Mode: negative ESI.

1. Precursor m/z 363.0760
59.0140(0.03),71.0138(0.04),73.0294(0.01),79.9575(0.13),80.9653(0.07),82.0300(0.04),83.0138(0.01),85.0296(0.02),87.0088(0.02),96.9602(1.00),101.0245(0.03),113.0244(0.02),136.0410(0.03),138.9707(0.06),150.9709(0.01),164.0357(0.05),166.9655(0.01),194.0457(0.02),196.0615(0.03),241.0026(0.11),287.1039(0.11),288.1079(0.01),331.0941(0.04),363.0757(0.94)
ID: Ion C14H19O9S-, likely [M-H]- of C14H20O9S; structure open. Class: Organooxygen compounds. Collision energy 27.5.
Structure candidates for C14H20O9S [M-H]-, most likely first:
O=S(=O)(O)OC1C(OCCc2ccccc2)OC(CO)C(O)C1O (in silico) (0.09)
O=S(=O)(O)OC1C(O)C(CO)OC(OCCc2ccccc2)C1O (in silico) (0.04)
something else (0.87)
Assigned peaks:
m/z 363.0757 C14H19O9S- precursor
m/z 241.0026 C6H9O8S- (C8H10O lost)
m/z 138.9707 C2H3O5S-
m/z 96.9602 HO4S-
m/z 80.9653 HO3S-

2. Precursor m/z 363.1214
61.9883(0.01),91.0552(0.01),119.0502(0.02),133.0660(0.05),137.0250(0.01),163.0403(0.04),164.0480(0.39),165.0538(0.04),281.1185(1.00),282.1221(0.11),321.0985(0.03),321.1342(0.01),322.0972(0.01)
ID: Unknown. Collision energy 27.5.

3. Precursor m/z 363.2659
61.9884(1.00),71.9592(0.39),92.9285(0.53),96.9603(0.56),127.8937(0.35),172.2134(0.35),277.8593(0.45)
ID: No confident match or formula. Collision energy 27.5.

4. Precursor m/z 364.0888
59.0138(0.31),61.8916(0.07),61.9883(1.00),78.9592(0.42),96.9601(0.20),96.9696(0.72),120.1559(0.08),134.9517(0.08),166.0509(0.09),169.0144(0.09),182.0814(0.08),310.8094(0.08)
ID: Unassigned. Collision energy 27.5.

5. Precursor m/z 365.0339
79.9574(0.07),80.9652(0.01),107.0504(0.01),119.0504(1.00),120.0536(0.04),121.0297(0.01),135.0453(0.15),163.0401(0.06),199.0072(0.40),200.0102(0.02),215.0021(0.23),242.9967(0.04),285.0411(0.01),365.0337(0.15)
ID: Ion C16H13O8S-, likely [M-H]- of C16H14O8S; structure open. Collision energy 27.5.
Structure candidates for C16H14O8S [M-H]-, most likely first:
O=C(OC(Cc1ccc(OS(=O)(=O)O)cc1)C(=O)O)c1ccccc1 (in silico) (0.13)
O=C(OC(Cc1cccc(OS(=O)(=O)O)c1)C(=O)O)c1ccccc1 (in silico) (0.03)
something else (0.84)
Assigned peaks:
m/z 365.0337 C16H13O8S- precursor
m/z 242.9967 C9H7O6S- (C7H6O2 lost)
m/z 215.0021 C8H7O5S- (C8H6O3 lost)
m/z 199.0072 C8H7O4S- (C8H6O4 lost)
m/z 163.0401 C9H7O3-
m/z 135.0453 C8H7O2-
m/z 119.0504 C8H7O-

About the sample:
Study organism: Stachyurus yunnanensis
Mass spectrometer: Q Exactive
Project: Reference metabolome of Stachyurus yunnanensis, several tissues, redundant spectra removed
